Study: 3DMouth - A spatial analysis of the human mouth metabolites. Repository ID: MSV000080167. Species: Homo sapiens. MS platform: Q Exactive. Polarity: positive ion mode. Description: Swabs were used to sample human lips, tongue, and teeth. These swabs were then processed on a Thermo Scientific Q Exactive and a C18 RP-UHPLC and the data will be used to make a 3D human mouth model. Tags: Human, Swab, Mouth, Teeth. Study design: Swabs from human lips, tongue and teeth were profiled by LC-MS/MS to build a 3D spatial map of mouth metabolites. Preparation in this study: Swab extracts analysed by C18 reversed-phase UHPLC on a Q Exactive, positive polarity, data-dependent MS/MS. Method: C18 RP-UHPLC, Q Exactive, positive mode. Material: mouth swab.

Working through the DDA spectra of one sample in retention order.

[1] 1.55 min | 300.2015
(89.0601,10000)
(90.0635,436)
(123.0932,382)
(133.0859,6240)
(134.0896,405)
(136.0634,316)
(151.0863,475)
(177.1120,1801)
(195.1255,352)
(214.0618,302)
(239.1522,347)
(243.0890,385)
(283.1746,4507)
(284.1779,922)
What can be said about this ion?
Hexaethylene glycol, OCCOCCOCCOCCOCCOCCO; C12H26O7, [M+NH4]+. No standard was run.
Ranked candidates for C12H26O7 [M+NH4]+: Hexaethylene glycol, OCCOCCOCCOCCOCCOCCO, p=93%; not listed, p=7%
Peak formulas, by exact mass: 89.0601 C4H9O2+ (*CCOCCO); 283.1746 C12H27O7+ (loss of NH3)

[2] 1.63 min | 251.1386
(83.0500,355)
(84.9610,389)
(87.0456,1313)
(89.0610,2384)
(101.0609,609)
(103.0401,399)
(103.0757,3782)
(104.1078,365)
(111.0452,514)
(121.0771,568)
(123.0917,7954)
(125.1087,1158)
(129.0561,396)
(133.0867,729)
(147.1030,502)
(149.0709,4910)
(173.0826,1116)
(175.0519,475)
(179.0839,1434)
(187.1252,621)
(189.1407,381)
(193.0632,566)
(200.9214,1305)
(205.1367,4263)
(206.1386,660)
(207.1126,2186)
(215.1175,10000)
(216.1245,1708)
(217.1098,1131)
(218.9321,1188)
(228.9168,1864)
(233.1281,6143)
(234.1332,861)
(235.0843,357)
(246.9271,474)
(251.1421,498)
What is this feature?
Likely formula C13H18N2O3 ([M+H]+, ion C13H19N2O3+).
Peak formulas, by exact mass: 87.0456 C4H7O2+; 101.0609 C5H9O2+; 103.0757 C5H11O2+; 111.0452 C6H7O2+; 121.0771 C7H9N2+; 123.0917 C7H11N2+; 125.1087 C7H13N2+; 147.1030 C7H15O3+; 149.0709 C8H9N2O+; 179.0839 C9H11N2O2+ (loss of C4H8O); 187.1252 C12H15N2+ (loss of CH2O2 + H2O); 193.0632 C9H9N2O3+ (loss of C4H10); 207.1126 C11H15N2O2+ (loss of C2H4O); 215.1175 C13H15N2O+ (loss of 2 H2O); 233.1281 C13H17N2O2+ (loss of H2O); 251.1421 precursor

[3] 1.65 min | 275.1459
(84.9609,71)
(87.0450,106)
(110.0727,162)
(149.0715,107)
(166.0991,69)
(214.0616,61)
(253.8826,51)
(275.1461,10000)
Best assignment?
Composition C11H24NaO6+; not identified further. Another ion of the same compound would help confirm this.
Peak formulas, by exact mass: 87.0450 C4H7O2+; 275.1461 precursor

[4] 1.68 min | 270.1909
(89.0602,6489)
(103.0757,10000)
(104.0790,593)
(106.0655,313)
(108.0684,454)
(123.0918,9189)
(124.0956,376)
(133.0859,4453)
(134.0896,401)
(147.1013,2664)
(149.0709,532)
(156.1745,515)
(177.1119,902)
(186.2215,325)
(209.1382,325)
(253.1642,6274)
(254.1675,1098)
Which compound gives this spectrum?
2,5,8,11,14-Pentaoxahexadecan-16-ol, COCCOCCOCCOCCOCCO; C11H24O6, [M+NH4]+. No standard was run.
Ranked candidates for C11H24O6 [M+NH4]+: 2,5,8,11,14-Pentaoxahexadecan-16-ol, COCCOCCOCCOCCOCCO, p=91%; not listed, p=9%
Peak formulas, by exact mass: 89.0602 C4H9O2+; 103.0757 C5H11O2+ (*CCOCCOC); 147.1013 C7H15O3+ (*CCOCCOCCOC); 156.1745 C10H22N+; 177.1119 C8H17O4+ (loss of C3H11NO2); 253.1642 C11H25O6+ (loss of NH3)

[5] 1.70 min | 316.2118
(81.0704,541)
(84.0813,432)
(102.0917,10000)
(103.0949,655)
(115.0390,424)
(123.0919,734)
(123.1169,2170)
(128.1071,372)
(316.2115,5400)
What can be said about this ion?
Likely formula C16H29NO5 ([M+H]+, ion C16H30NO5+).
Ranked candidates for C16H29NO5 [M+H]+: COC(=O)CCC(=O)OCCN1C(C)(C)CC(O)CC1(C)C, p=11%; CC1(C)CC(OC(=O)CCCC(=O)O)CC(C)(C)N1CCO (in silico), p=3%; COC(=O)CCC(=O)OC1CC(C)(C)N(CCO)C(C)(C)C1 (in silico), p=3%; not listed, p=83%
Peak formulas, by exact mass: 81.0704 C6H9+; 84.0813 C5H10N+; 102.0917 C5H12NO+; 115.0390 C5H7O3+; 123.1169 C9H15+; 316.2115 precursor

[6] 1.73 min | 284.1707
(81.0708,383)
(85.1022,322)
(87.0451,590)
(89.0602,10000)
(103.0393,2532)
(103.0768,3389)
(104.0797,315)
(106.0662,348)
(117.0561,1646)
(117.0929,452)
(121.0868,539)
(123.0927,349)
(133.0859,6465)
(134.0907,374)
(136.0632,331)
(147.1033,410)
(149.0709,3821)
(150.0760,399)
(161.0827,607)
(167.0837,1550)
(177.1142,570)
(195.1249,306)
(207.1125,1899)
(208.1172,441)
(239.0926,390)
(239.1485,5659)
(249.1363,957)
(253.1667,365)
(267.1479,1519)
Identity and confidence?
Likely formula C11H22O7 ([M+NH4]+, ion C11H26NO7+).
Ranked candidates for C11H22O7 [M+NH4]+: O=COCCOCCOCCOCCOCCO (in silico), p=18%; not listed, p=82%
Peak formulas, by exact mass: 87.0451 C4H7O2+; 89.0602 C4H9O2+; 103.0393 C4H7O3+; 103.0768 C5H11O2+; 117.0561 C5H9O3+; 117.0929 C6H13O2+; 121.0868 C5H13O3+; 147.1033 C7H15O3+; 177.1142 C8H17O4+; 239.1485 C10H23O6+ (loss of CH3NO); 249.1363 C11H21O6+ (loss of H2O + NH3)

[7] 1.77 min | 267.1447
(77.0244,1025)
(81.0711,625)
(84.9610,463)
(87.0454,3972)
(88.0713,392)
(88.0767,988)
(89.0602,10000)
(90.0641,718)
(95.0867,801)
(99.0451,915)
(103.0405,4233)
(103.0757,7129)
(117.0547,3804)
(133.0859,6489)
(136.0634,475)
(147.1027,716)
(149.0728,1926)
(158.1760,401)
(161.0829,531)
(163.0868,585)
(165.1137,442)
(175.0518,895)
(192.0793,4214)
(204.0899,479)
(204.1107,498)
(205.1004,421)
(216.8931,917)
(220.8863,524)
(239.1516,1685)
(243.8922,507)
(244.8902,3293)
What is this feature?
Likely formula C11H22O7 ([M+H]+, ion C11H23O7+).
Ranked candidates for C11H22O7 [M+H]+: O=COCCOCCOCCOCCOCCO (in silico), p=11%; not listed, p=89%
Peak formulas, by exact mass: 77.0244 C2H5O3+; 81.0711 C6H9+; 87.0454 C4H7O2+; 89.0602 C4H9O2+; 95.0867 C7H11+; 99.0451 C5H7O2+; 103.0405 C4H7O3+; 103.0757 C5H11O2+; 117.0547 C5H9O3+; 147.1027 C7H15O3+; 161.0829 C7H13O4+; 165.1137 C7H17O4+; 239.1516 C10H23O6+ (loss of CO)

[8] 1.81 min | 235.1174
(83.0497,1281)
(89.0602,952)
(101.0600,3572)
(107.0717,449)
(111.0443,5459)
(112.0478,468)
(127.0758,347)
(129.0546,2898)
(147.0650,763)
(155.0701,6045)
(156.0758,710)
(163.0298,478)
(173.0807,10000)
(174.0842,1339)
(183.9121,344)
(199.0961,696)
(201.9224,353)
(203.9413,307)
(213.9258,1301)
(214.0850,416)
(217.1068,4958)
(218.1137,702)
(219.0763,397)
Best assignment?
Likely formula C10H18O6 ([M+H]+, ion C10H19O6+).
Ranked candidates for C10H18O6 [M+H]+: 6-[2-(2-hydroxyethoxy)ethoxy]-6-oxohexanoic acid, O=C(O)CCCCC(=O)OCCOCCO, p=52%; bis(2-hydroxyethyl) hexanedioate, O=C(CCCCC(=O)OCCO)OCCO, p=18%; not listed, p=30%
Peak formulas, by exact mass: 83.0497 C5H7O+; 89.0602 C4H9O2+; 101.0600 C5H9O2+; 107.0717 C4H11O3+; 111.0443 C6H7O2+; 129.0546 C6H9O3+; 147.0650 C6H11O4+ (loss of C4H8O2); 199.0961 C10H15O4+ (loss of 2 H2O); 217.1068 C10H17O5+ (loss of H2O)

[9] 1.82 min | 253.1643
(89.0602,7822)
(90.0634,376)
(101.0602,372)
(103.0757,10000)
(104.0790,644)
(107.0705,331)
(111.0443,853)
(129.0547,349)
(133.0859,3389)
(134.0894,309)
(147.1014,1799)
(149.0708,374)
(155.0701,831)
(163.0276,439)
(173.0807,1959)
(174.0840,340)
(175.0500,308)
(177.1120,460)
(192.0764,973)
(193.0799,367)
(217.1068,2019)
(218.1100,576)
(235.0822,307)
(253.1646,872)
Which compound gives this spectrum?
Likely formula C11H24O6 ([M+H]+, ion C11H25O6+).
Ranked candidates for C11H24O6 [M+H]+: 2,5,8,11,14-Pentaoxahexadecan-16-ol, COCCOCCOCCOCCOCCO, p=19%; not listed, p=81%
Peak formulas, by exact mass: 89.0602 C4H9O2+; 103.0757 C5H11O2+; 111.0443 C6H7O2+; 147.1014 C7H15O3+; 177.1120 C8H17O4+ (loss of C3H8O2); 253.1646 precursor

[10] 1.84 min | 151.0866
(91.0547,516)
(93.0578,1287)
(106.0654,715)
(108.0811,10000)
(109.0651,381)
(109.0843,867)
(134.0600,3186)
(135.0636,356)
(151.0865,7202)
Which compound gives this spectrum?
Likely formula C8H10N2O ([M+H]+, ion C8H11N2O+). Class: Benzene and substituted derivatives.
Ranked candidates for C8H10N2O [M+H]+: (4-methylphenyl)urea, Cc1ccc(NC(N)=O)cc1, p=16%; (3-methylphenyl)urea, Cc1cccc(NC(N)=O)c1, p=5%; (2-methylphenyl)urea, Cc1ccccc1NC(N)=O, p=5%; not listed, p=74%
Peak formulas, by exact mass: 91.0547 C7H7+ (loss of CH4N2O); 106.0654 C7H8N+ (loss of CH3NO); 108.0811 C7H10N+ (loss of HNCO); 134.0600 C8H8NO+ (loss of NH3); 151.0865 precursor

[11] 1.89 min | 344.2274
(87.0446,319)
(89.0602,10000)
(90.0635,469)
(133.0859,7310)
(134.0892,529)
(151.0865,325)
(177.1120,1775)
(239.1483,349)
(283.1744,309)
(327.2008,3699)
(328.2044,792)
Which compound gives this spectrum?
heptaethylene glycol, OCCOCCOCCOCCOCCOCCOCCO; C14H30O8, [M+NH4]+. No standard was run.
Ranked candidates for C14H30O8 [M+NH4]+: heptaethylene glycol, OCCOCCOCCOCCOCCOCCOCCO, p=96%; not listed, p=4%
Peak formulas, by exact mass: 89.0602 C4H9O2+ (*CCOCCO); 177.1120 C8H17O4+ (*CCOCCOCCOCCO); 327.2008 C14H31O8+ (loss of NH3)

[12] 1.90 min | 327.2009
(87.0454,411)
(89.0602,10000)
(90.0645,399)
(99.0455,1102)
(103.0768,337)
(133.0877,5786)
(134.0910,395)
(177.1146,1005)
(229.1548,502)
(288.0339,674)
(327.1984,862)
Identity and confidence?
Composition C14H31O8+; not identified further.
Peak formulas, by exact mass: 87.0454 C4H7O2+; 89.0602 C4H9O2+; 99.0455 C5H7O2+; 177.1146 C8H17O4+; 327.1984 precursor
